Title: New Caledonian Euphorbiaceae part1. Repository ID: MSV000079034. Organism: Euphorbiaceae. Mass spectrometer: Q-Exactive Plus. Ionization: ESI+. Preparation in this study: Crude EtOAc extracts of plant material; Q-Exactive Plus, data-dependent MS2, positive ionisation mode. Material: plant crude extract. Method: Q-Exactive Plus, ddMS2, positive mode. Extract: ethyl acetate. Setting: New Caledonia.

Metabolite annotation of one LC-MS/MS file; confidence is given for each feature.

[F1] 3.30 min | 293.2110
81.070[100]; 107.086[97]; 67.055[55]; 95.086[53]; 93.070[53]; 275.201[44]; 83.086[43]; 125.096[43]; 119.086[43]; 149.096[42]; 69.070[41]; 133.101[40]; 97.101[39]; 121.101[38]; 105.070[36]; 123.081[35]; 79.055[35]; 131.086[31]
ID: FA 18:3;O2, C18H30O4, [M+H-H2O]+ (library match). The places of the oxygens and of any double bond are not determined.
Peak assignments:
  m/z 275.201 C18H27O2+ loss of H2O
  m/z 149.096 C10H13O+
  m/z 131.086 C10H11+
  m/z 125.096 C8H13O+
  m/z 123.081 C8H11O+
  m/z 119.086 C9H11+
  m/z 107.086 C8H11+
  m/z 105.070 C8H9+
  m/z 97.101 C7H13+
  m/z 95.086 C7H11+
  m/z 93.070 C7H9+
  m/z 83.086 C6H11+
  m/z 81.070 C6H9+
  m/z 79.055 C6H7+
  m/z 69.070 C5H9+
  m/z 67.055 C5H7+

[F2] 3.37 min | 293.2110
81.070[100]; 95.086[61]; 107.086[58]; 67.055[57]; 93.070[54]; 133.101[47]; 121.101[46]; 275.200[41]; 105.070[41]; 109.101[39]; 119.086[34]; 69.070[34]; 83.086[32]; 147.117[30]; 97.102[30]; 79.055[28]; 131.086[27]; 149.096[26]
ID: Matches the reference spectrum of FA 18:3;O2: C18H30O4, ion [M+H-H2O]+. Only the carbons, unsaturation and extra oxygens of the chain are known.
Peak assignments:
  m/z 275.200 C18H27O2+ loss of H2O
  m/z 149.096 C10H13O+
  m/z 147.117 C11H15+
  m/z 131.086 C10H11+
  m/z 119.086 C9H11+
  m/z 109.101 C8H13+
  m/z 107.086 C8H11+
  m/z 105.070 C8H9+
  m/z 97.102 C7H13+
  m/z 95.086 C7H11+
  m/z 93.070 C7H9+
  m/z 83.086 C6H11+
  m/z 81.070 C6H9+
  m/z 79.055 C6H7+
  m/z 69.070 C5H9+
  m/z 67.055 C5H7+

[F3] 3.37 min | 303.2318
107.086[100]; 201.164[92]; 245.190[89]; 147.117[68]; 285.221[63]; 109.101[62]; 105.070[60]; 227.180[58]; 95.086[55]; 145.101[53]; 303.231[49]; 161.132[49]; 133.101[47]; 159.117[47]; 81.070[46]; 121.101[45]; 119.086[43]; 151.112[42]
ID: Tentative: Mibolerone (C20H30O2, [M+H]+), CC1CC2=CC(=O)CCC2C2CCC3(C)C(CCC3(C)O)C12, or a close isomer.
Peak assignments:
  m/z 303.231 C20H31O2+ (precursor)
  m/z 285.221 C20H29O+ loss of H2O
  m/z 245.190 C17H25O+ loss of C3H6O
  m/z 227.180 C17H23+ loss of C3H8O2
  m/z 159.117 C12H15+
  m/z 151.112 C10H15O+
  m/z 147.117 C11H15+
  m/z 145.101 C11H13+
  m/z 119.086 C9H11+
  m/z 107.086 C8H11+
  m/z 105.070 C8H9+
  m/z 95.086 C7H11+
  m/z 81.070 C6H9+

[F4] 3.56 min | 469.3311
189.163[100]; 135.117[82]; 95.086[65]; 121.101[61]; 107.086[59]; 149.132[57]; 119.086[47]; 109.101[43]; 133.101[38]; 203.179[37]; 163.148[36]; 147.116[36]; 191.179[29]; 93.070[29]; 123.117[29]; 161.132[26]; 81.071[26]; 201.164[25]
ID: [M+H]+ of C30H44O4; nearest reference CC1(C(=O)O)CCC2(C)CCC3(C)C(=C2C1)CC(=O)C1C2(C)CCC(=O)C(C)(C)C2CCC13C, or a close isomer.
Peak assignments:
  m/z 189.163 C14H21+
  m/z 163.148 C12H19+
  m/z 161.132 C12H17+
  m/z 149.132 C11H17+
  m/z 147.116 C11H15+
  m/z 123.117 C9H15+
  m/z 119.086 C9H11+
  m/z 109.101 C8H13+
  m/z 107.086 C8H11+
  m/z 95.086 C7H11+
  m/z 93.070 C7H9+
  m/z 81.071 C6H9+

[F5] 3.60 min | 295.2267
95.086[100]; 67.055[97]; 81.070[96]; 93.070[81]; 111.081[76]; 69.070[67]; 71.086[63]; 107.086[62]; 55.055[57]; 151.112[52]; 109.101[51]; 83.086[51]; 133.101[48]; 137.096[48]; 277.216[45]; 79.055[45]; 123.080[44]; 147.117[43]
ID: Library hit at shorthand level: FA 18:3;O | C18H30O3 | [M+H]+. The places of the oxygens and of any double bond are not determined.
Peak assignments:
  m/z 277.216 C18H29O2+ loss of H2O
  m/z 151.112 C10H15O+
  m/z 147.117 C11H15+
  m/z 137.096 C9H13O+
  m/z 123.080 C8H11O+
  m/z 109.101 C8H13+
  m/z 107.086 C8H11+
  m/z 95.086 C7H11+
  m/z 93.070 C7H9+
  m/z 83.086 C6H11+
  m/z 81.070 C6H9+
  m/z 79.055 C6H7+
  m/z 71.086 C5H11+
  m/z 69.070 C5H9+
  m/z 67.055 C5H7+
  m/z 55.055 C4H7+

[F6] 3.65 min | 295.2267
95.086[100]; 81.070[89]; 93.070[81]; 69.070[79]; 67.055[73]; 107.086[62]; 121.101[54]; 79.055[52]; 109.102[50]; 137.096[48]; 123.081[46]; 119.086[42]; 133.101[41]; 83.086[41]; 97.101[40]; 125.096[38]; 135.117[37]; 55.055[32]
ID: C18H30O3, seen as [M+H]+: FA 18:3;O.
Peak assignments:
  m/z 137.096 C9H13O+
  m/z 125.096 C8H13O+
  m/z 123.081 C8H11O+
  m/z 119.086 C9H11+
  m/z 109.102 C8H13+
  m/z 107.086 C8H11+
  m/z 97.101 C7H13+
  m/z 95.086 C7H11+
  m/z 93.070 C7H9+
  m/z 83.086 C6H11+
  m/z 81.070 C6H9+
  m/z 79.055 C6H7+
  m/z 69.070 C5H9+
  m/z 67.055 C5H7+
  m/z 55.055 C4H7+

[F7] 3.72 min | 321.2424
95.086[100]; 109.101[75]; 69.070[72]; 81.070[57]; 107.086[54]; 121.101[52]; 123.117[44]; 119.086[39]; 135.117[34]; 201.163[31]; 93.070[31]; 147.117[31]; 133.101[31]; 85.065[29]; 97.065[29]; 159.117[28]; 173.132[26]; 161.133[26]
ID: [M+H]+ of C20H32O3. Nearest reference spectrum 5-(1,2,4a,5-tetramethyl-7-oxo-3,4,8,8a-tetrahydro-2H-naphthalen-1-yl)-3-methylpentanoic acid, CC1=CC(=O)CC2C1(C)CCC(C)C2(C)CCC(C)CC(=O)O; the fit is partial, so an isomer is as likely. Could also be Grindelic acid (CC1=CCC2C(C)(C)CCCC2(C)C12CCC(C)(CC(=O)O)O2).
Peak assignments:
  m/z 173.132 C13H17+
  m/z 161.133 C12H17+
  m/z 159.117 C12H15+
  m/z 147.117 C11H15+
  m/z 123.117 C9H15+
  m/z 119.086 C9H11+
  m/z 109.101 C8H13+
  m/z 107.086 C8H11+
  m/z 97.065 C6H9O+
  m/z 95.086 C7H11+
  m/z 93.070 C7H9+
  m/z 85.065 C5H9O+
  m/z 81.070 C6H9+
  m/z 69.070 C5H9+

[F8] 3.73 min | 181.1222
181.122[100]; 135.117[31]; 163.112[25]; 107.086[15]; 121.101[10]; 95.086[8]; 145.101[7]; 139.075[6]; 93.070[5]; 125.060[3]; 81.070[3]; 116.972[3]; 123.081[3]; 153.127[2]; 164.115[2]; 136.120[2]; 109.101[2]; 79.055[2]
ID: C11H16O2, seen as [M+H]+. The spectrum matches Dihydroactinidiolide, O=C1C=C2C(C)(C)CCCC2(C)O1 (MSI level 2).
Peak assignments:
  m/z 181.122 C11H17O2+ (precursor)
  m/z 163.112 C11H15O+ loss of H2O
  m/z 153.127 C10H17O+ loss of CO
  m/z 145.101 C11H13+ loss of 2 H2O
  m/z 139.075 C8H11O2+ loss of C3H6
  m/z 125.060 C7H9O2+ loss of C4H8
  m/z 123.081 C8H11O+ loss of C3H6O
  m/z 109.101 C8H13+ loss of C3H4O2
  m/z 107.086 C8H11+ loss of C3H6O2
  m/z 95.086 C7H11+ loss of C4H6O2
  m/z 93.070 C7H9+ loss of C4H8O2
  m/z 81.070 C6H9+
  m/z 79.055 C6H7+

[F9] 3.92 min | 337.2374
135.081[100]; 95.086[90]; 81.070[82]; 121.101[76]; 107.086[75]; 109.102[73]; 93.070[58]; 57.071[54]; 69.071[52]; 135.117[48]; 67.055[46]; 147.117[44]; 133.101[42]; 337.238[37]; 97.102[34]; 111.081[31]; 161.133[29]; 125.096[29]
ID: C20H32O4, [M+H]+: 14-hydroxy-14-(hydroxymethyl)-5,9-dimethyltetracyclo[11.2.1.0,.0,]hexadecane-5-carboxylic acid or an isomer (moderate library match). CC1(C(=O)O)CCCC2(C)C3CCC4CC3(CCC12)CC4(O)CO.
Peak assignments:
  m/z 337.238 C20H33O4+ (precursor)
  m/z 161.133 C12H17+
  m/z 147.117 C11H15+
  m/z 135.081 C9H11O+
  m/z 111.081 C7H11O+
  m/z 109.102 C8H13+
  m/z 107.086 C8H11+
  m/z 97.102 C7H13+
  m/z 95.086 C7H11+
  m/z 93.070 C7H9+
  m/z 81.070 C6H9+
  m/z 69.071 C5H9+
  m/z 67.055 C5H7+
  m/z 57.071 C4H9+

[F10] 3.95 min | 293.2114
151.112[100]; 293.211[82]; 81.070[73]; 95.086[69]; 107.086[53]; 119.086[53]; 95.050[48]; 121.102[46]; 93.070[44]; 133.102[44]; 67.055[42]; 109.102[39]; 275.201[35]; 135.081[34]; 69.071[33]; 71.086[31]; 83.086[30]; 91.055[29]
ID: Lipid FA 18:3;O2 (C18H30O4, [M+H-H2O]+), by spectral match.
Peak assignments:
  m/z 293.211 C18H29O3+ (precursor)
  m/z 275.201 C18H27O2+ loss of H2O
  m/z 151.112 C10H15O+
  m/z 135.081 C9H11O+
  m/z 119.086 C9H11+
  m/z 109.102 C8H13+
  m/z 107.086 C8H11+
  m/z 95.086 C7H11+
  m/z 95.050 C6H7O+
  m/z 93.070 C7H9+
  m/z 91.055 C7H7+
  m/z 83.086 C6H11+
  m/z 81.070 C6H9+
  m/z 69.071 C5H9+
  m/z 67.055 C5H7+

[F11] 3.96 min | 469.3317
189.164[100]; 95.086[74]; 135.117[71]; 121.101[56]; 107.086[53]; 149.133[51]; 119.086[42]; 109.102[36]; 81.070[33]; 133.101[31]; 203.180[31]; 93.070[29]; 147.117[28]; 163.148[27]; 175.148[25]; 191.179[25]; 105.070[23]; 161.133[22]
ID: [M+H]+ of C30H44O4; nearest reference C1C2=C3CC(=O)C4C5(C)CCC(=O)C(C)(C)C5CCC4(C)C3(C)CCC2(C)CCC1(C)C(=O)O, or a close isomer.
Peak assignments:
  m/z 189.164 C14H21+
  m/z 175.148 C13H19+
  m/z 163.148 C12H19+
  m/z 161.133 C12H17+
  m/z 149.133 C11H17+
  m/z 147.117 C11H15+
  m/z 119.086 C9H11+
  m/z 109.102 C8H13+
  m/z 107.086 C8H11+
  m/z 105.070 C8H9+
  m/z 95.086 C7H11+
  m/z 93.070 C7H9+
  m/z 81.070 C6H9+

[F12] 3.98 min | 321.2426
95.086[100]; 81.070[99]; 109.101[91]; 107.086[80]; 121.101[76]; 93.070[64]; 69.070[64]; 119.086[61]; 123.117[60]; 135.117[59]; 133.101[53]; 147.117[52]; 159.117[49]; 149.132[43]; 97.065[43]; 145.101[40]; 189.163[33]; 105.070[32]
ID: Tentative: 5-(1,2,4a,5-tetramethyl-7-oxo-3,4,8,8a-tetrahydro-2H-naphthalen-1-yl)-3-methylpentanoic acid (C20H32O3, [M+H]+), CC1=CC(=O)CC2C1(C)CCC(C)C2(C)CCC(C)CC(=O)O, or a close isomer. Could also be Grindelic acid (CC1=CCC2C(C)(C)CCCC2(C)C12CCC(C)(CC(=O)O)O2).
Peak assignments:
  m/z 159.117 C12H15+
  m/z 149.132 C11H17+
  m/z 147.117 C11H15+
  m/z 145.101 C11H13+
  m/z 123.117 C9H15+
  m/z 119.086 C9H11+
  m/z 109.101 C8H13+
  m/z 107.086 C8H11+
  m/z 105.070 C8H9+
  m/z 97.065 C6H9O+
  m/z 95.086 C7H11+
  m/z 93.070 C7H9+
  m/z 81.070 C6H9+
  m/z 69.070 C5H9+

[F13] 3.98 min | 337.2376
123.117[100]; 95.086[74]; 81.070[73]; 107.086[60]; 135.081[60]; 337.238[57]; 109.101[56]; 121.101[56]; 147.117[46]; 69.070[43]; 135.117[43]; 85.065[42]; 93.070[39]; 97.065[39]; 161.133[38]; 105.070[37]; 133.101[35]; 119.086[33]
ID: [M+H]+ of C20H32O4. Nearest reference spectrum 14-hydroxy-14-(hydroxymethyl)-5,9-dimethyltetracyclo[11.2.1.0,.0,]hexadecane-5-carboxylic acid, CC1(C(=O)O)CCCC2(C)C3CCC4CC3(CCC12)CC4(O)CO; the fit is partial, so an isomer is as likely.
Peak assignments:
  m/z 337.238 C20H33O4+ (precursor)
  m/z 161.133 C12H17+
  m/z 147.117 C11H15+
  m/z 135.081 C9H11O+
  m/z 123.117 C9H15+
  m/z 119.086 C9H11+
  m/z 109.101 C8H13+
  m/z 107.086 C8H11+
  m/z 105.070 C8H9+
  m/z 97.065 C6H9O+
  m/z 95.086 C7H11+
  m/z 93.070 C7H9+
  m/z 81.070 C6H9+
  m/z 69.070 C5H9+

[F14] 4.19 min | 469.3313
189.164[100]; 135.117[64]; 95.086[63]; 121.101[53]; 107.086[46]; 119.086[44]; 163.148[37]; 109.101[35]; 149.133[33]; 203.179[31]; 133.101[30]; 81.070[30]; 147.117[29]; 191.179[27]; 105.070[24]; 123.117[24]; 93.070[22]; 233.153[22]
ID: Level 3: C30H44O4 | [M+H]+ | C1(=O)CC2=C3CC(C)(C(=O)O)CCC3(C)CCC2(C)C2(C)CCC3C(C)(C)C(=O)CCC3(C)C12 or isomer.
Peak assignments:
  m/z 189.164 C14H21+
  m/z 163.148 C12H19+
  m/z 149.133 C11H17+
  m/z 147.117 C11H15+
  m/z 123.117 C9H15+
  m/z 119.086 C9H11+
  m/z 109.101 C8H13+
  m/z 107.086 C8H11+
  m/z 105.070 C8H9+
  m/z 95.086 C7H11+
  m/z 93.070 C7H9+
  m/z 81.070 C6H9+

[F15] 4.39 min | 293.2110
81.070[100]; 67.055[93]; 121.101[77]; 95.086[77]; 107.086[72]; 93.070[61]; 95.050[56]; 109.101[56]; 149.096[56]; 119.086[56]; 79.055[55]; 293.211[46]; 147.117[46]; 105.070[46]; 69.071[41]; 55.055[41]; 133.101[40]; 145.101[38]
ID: Lipid FA 18:3;O2 (C18H30O4, [M+H-H2O]+), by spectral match. Only the carbons, unsaturation and extra oxygens of the chain are known.
Peak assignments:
  m/z 293.211 C18H29O3+ (precursor)
  m/z 149.096 C10H13O+
  m/z 147.117 C11H15+
  m/z 145.101 C11H13+
  m/z 119.086 C9H11+
  m/z 109.101 C8H13+
  m/z 107.086 C8H11+
  m/z 105.070 C8H9+
  m/z 95.086 C7H11+
  m/z 95.050 C6H7O+
  m/z 93.070 C7H9+
  m/z 81.070 C6H9+
  m/z 79.055 C6H7+
  m/z 69.071 C5H9+
  m/z 67.055 C5H7+
  m/z 55.055 C4H7+

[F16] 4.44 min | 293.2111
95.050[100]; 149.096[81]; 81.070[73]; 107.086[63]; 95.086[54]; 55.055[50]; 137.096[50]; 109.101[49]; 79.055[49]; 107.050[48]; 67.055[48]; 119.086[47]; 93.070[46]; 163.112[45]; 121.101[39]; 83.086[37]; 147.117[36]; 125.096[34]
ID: C18H30O4, seen as [M+H-H2O]+: FA 18:3;O2. Only the carbons, unsaturation and extra oxygens of the chain are known.
Peak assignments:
  m/z 163.112 C11H15O+
  m/z 149.096 C10H13O+
  m/z 147.117 C11H15+
  m/z 137.096 C9H13O+
  m/z 125.096 C8H13O+
  m/z 119.086 C9H11+
  m/z 109.101 C8H13+
  m/z 107.086 C8H11+
  m/z 107.050 C7H7O+
  m/z 95.086 C7H11+
  m/z 95.050 C6H7O+
  m/z 93.070 C7H9+
  m/z 83.086 C6H11+
  m/z 81.070 C6H9+
  m/z 79.055 C6H7+
  m/z 67.055 C5H7+
  m/z 55.055 C4H7+

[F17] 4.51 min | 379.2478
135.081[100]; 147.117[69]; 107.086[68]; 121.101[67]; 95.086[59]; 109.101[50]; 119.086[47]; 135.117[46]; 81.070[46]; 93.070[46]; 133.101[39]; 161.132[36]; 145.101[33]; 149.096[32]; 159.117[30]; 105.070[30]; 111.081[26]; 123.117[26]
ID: [M+H]+ of C22H34O5. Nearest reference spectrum 5-[5-(acetyloxymethyl)-1,2,4a-trimethyl-7-oxo-3,4,8,8a-tetrahydro-2H-naphthalen-1-yl]-3-methylpentanoic acid, CC(=O)OCC1=CC(=O)CC2C1(C)CCC(C)C2(C)CCC(C)CC(=O)O; the fit is partial, so an isomer is as likely.
Peak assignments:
  m/z 161.132 C12H17+
  m/z 159.117 C12H15+
  m/z 149.096 C10H13O+
  m/z 147.117 C11H15+
  m/z 145.101 C11H13+
  m/z 135.081 C9H11O+
  m/z 123.117 C9H15+
  m/z 119.086 C9H11+
  m/z 109.101 C8H13+
  m/z 107.086 C8H11+
  m/z 105.070 C8H9+
  m/z 95.086 C7H11+
  m/z 93.070 C7H9+
  m/z 81.070 C6H9+

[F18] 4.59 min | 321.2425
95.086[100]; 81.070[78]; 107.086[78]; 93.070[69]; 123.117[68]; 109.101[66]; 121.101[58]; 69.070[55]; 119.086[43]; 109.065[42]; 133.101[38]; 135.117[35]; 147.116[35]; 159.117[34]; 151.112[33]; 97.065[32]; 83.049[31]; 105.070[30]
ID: [M+H]+ of C20H32O3. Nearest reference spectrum 5-(1,2,4a,5-tetramethyl-7-oxo-3,4,8,8a-tetrahydro-2H-naphthalen-1-yl)-3-methylpentanoic acid, CC1=CC(=O)CC2C1(C)CCC(C)C2(C)CCC(C)CC(=O)O; the fit is partial, so an isomer is as likely. Ambiguous: Grindelic acid (CC1=CCC2C(C)(C)CCCC2(C)C12CCC(C)(CC(=O)O)O2) fits too.
Peak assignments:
  m/z 159.117 C12H15+
  m/z 151.112 C10H15O+
  m/z 147.116 C11H15+
  m/z 123.117 C9H15+
  m/z 119.086 C9H11+
  m/z 109.101 C8H13+
  m/z 109.065 C7H9O+
  m/z 107.086 C8H11+
  m/z 105.070 C8H9+
  m/z 97.065 C6H9O+
  m/z 95.086 C7H11+
  m/z 93.070 C7H9+
  m/z 83.049 C5H7O+
  m/z 81.070 C6H9+
  m/z 69.070 C5H9+

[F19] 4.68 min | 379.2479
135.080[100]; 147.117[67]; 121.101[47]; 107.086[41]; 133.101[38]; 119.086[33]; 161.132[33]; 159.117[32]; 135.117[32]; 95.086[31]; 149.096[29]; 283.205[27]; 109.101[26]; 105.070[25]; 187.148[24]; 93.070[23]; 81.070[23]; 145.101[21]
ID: Formula C22H34O5, ion [M+H]+. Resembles 5-[5-(acetyloxymethyl)-1,2,4a-trimethyl-7-oxo-3,4,8,8a-tetrahydro-2H-naphthalen-1-yl]-3-methylpentanoic acid (CC(=O)OCC1=CC(=O)CC2C1(C)CCC(C)C2(C)CCC(C)CC(=O)O) but not peak for peak; possibly an isomer.
Peak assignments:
  m/z 187.148 C14H19+
  m/z 161.132 C12H17+
  m/z 159.117 C12H15+
  m/z 149.096 C10H13O+
  m/z 147.117 C11H15+
  m/z 145.101 C11H13+
  m/z 135.080 C9H11O+
  m/z 119.086 C9H11+
  m/z 109.101 C8H13+
  m/z 107.086 C8H11+
  m/z 105.070 C8H9+
  m/z 95.086 C7H11+
  m/z 93.070 C7H9+
  m/z 81.070 C6H9+

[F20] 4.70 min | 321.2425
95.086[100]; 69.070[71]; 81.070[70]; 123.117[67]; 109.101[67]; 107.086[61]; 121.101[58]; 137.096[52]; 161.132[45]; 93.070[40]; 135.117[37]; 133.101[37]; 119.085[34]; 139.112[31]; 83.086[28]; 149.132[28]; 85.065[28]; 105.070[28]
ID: Tentative: Grindelic acid (C20H32O3, [M+H]+), CC1=CCC2C(C)(C)CCCC2(C)C12CCC(C)(CC(=O)O)O2, or a close isomer.
Peak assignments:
  m/z 161.132 C12H17+
  m/z 149.132 C11H17+
  m/z 137.096 C9H13O+
  m/z 119.085 C9H11+
  m/z 109.101 C8H13+
  m/z 107.086 C8H11+
  m/z 105.070 C8H9+
  m/z 95.086 C7H11+
  m/z 93.070 C7H9+
  m/z 85.065 C5H9O+
  m/z 83.086 C6H11+
  m/z 81.070 C6H9+
  m/z 69.070 C5H9+

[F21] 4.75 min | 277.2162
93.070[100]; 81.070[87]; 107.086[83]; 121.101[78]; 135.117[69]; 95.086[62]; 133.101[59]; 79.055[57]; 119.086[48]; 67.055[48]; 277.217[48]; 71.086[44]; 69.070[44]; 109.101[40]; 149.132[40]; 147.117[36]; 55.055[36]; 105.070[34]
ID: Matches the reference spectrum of FA 18:4: C18H28O2, ion [M+H]+. Double-bond position and branching are not determined.
Peak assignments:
  m/z 277.217 C18H29O2+ (precursor)
  m/z 149.132 C11H17+
  m/z 147.117 C11H15+
  m/z 119.086 C9H11+
  m/z 109.101 C8H13+
  m/z 107.086 C8H11+
  m/z 105.070 C8H9+
  m/z 95.086 C7H11+
  m/z 93.070 C7H9+
  m/z 81.070 C6H9+
  m/z 79.055 C6H7+
  m/z 71.086 C5H11+
  m/z 69.070 C5H9+
  m/z 67.055 C5H7+
  m/z 55.055 C4H7+

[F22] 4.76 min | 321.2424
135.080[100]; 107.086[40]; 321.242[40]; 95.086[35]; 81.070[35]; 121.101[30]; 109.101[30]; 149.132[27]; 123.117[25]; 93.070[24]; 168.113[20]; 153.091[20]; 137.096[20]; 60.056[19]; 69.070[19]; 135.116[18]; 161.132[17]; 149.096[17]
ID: [M+H]+ of C20H32O3. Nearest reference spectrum 5-(1,2,4a,5-tetramethyl-7-oxo-3,4,8,8a-tetrahydro-2H-naphthalen-1-yl)-3-methylpentanoic acid, C(CC1(C)C(C)CCC2(C)C(C)=CC(=O)CC21)C(C)CC(=O)O; the fit is partial, so an isomer is as likely.
Peak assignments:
  m/z 321.242 C20H33O3+ (precursor)
  m/z 161.132 C12H17+
  m/z 149.132 C11H17+
  m/z 149.096 C10H13O+
  m/z 137.096 C9H13O+
  m/z 135.080 C9H11O+
  m/z 123.117 C9H15+
  m/z 109.101 C8H13+
  m/z 107.086 C8H11+
  m/z 95.086 C7H11+
  m/z 93.070 C7H9+
  m/z 81.070 C6H9+
  m/z 69.070 C5H9+

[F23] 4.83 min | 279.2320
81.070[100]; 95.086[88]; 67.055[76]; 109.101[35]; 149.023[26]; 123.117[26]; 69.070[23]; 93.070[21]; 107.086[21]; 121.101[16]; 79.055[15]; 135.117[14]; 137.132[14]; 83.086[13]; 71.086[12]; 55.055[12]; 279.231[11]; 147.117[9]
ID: [M+H-H2O]+ of FA 18:2;O, C18H32O3; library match, given at the level the spectrum supports.
Peak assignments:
  m/z 279.231 C18H31O2+ (precursor)
  m/z 147.117 C11H15+
  m/z 137.132 C10H17+
  m/z 123.117 C9H15+
  m/z 109.101 C8H13+
  m/z 107.086 C8H11+
  m/z 95.086 C7H11+
  m/z 93.070 C7H9+
  m/z 83.086 C6H11+
  m/z 81.070 C6H9+
  m/z 79.055 C6H7+
  m/z 71.086 C5H11+
  m/z 69.070 C5H9+
  m/z 67.055 C5H7+
  m/z 55.055 C4H7+

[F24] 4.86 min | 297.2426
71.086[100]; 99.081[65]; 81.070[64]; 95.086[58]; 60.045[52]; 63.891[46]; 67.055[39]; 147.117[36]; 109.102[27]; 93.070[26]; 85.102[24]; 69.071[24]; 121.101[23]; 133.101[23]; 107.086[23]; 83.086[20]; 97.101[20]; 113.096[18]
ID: FA 18:1;O2, C18H34O4, [M+H-H2O]+ (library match).
Peak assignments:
  m/z 147.117 C11H15+
  m/z 113.096 C7H13O+
  m/z 109.102 C8H13+
  m/z 107.086 C8H11+
  m/z 99.081 C6H11O+
  m/z 97.101 C7H13+
  m/z 95.086 C7H11+
  m/z 93.070 C7H9+
  m/z 85.102 C6H13+
  m/z 83.086 C6H11+
  m/z 81.070 C6H9+
  m/z 71.086 C5H11+
  m/z 69.071 C5H9+
  m/z 67.055 C5H7+

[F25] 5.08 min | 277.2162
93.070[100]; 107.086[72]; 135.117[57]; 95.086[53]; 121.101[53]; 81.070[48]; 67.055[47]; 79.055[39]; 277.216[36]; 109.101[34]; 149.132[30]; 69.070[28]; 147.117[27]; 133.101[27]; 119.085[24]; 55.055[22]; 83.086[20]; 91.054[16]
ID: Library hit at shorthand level: FA 18:4 | C18H28O2 | [M+H]+.
Peak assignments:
  m/z 277.216 C18H29O2+ (precursor)
  m/z 149.132 C11H17+
  m/z 147.117 C11H15+
  m/z 119.085 C9H11+
  m/z 109.101 C8H13+
  m/z 107.086 C8H11+
  m/z 95.086 C7H11+
  m/z 93.070 C7H9+
  m/z 91.054 C7H7+
  m/z 83.086 C6H11+
  m/z 81.070 C6H9+
  m/z 79.055 C6H7+
  m/z 69.070 C5H9+
  m/z 67.055 C5H7+
  m/z 55.055 C4H7+

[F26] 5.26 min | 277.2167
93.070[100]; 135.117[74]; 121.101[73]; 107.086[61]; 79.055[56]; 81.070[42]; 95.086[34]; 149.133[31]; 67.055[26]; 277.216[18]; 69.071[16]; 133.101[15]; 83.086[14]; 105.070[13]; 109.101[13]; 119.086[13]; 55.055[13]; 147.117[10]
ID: Lipid FA 18:3;O (C18H30O3, [M+H-H2O]+), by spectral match. The places of the oxygens and of any double bond are not determined.
Peak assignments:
  m/z 277.216 C18H29O2+ (precursor)
  m/z 149.133 C11H17+
  m/z 147.117 C11H15+
  m/z 119.086 C9H11+
  m/z 109.101 C8H13+
  m/z 107.086 C8H11+
  m/z 105.070 C8H9+
  m/z 95.086 C7H11+
  m/z 93.070 C7H9+
  m/z 83.086 C6H11+
  m/z 81.070 C6H9+
  m/z 79.055 C6H7+
  m/z 69.071 C5H9+
  m/z 67.055 C5H7+
  m/z 55.055 C4H7+

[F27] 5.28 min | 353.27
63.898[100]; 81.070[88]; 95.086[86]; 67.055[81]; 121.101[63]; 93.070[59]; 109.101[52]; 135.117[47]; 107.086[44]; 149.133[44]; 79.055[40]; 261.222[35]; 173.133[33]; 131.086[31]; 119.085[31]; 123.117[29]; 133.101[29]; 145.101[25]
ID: Best formula C21H36O4 as [M+H]+; not identified further.
Peak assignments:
  m/z 261.222 C18H29O+ loss of C3H8O3
  m/z 173.133 C13H17+
  m/z 149.133 C11H17+
  m/z 145.101 C11H13+
  m/z 131.086 C10H11+
  m/z 123.117 C9H15+
  m/z 119.085 C9H11+
  m/z 109.101 C8H13+
  m/z 107.086 C8H11+
  m/z 95.086 C7H11+
  m/z 93.070 C7H9+
  m/z 81.070 C6H9+
  m/z 79.055 C6H7+
  m/z 67.055 C5H7+

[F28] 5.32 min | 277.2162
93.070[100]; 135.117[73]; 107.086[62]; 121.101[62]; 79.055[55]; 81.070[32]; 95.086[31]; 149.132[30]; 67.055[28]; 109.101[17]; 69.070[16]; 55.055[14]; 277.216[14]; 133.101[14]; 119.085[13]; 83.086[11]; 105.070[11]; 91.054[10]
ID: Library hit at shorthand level: FA 18:3;O | C18H30O3 | [M+H-H2O]+. The places of the oxygens and of any double bond are not determined.
Peak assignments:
  m/z 277.216 C18H29O2+ (precursor)
  m/z 149.132 C11H17+
  m/z 119.085 C9H11+
  m/z 109.101 C8H13+
  m/z 107.086 C8H11+
  m/z 105.070 C8H9+
  m/z 95.086 C7H11+
  m/z 93.070 C7H9+
  m/z 91.054 C7H7+
  m/z 83.086 C6H11+
  m/z 81.070 C6H9+
  m/z 79.055 C6H7+
  m/z 69.070 C5H9+
  m/z 67.055 C5H7+
  m/z 55.055 C4H7+

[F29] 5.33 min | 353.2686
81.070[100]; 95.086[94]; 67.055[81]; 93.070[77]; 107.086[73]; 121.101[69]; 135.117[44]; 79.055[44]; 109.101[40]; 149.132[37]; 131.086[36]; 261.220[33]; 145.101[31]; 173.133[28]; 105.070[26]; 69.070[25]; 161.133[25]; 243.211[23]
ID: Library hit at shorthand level: MG 18:3 | C21H36O4 | [M+H]+. The chain is known only by its carbons and double bonds.
Peak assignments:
  m/z 243.211 C18H27+
  m/z 173.133 C13H17+
  m/z 161.133 C12H17+
  m/z 149.132 C11H17+
  m/z 145.101 C11H13+
  m/z 131.086 C10H11+
  m/z 109.101 C8H13+
  m/z 107.086 C8H11+
  m/z 105.070 C8H9+
  m/z 95.086 C7H11+
  m/z 93.070 C7H9+
  m/z 81.070 C6H9+
  m/z 79.055 C6H7+
  m/z 69.070 C5H9+
  m/z 67.055 C5H7+
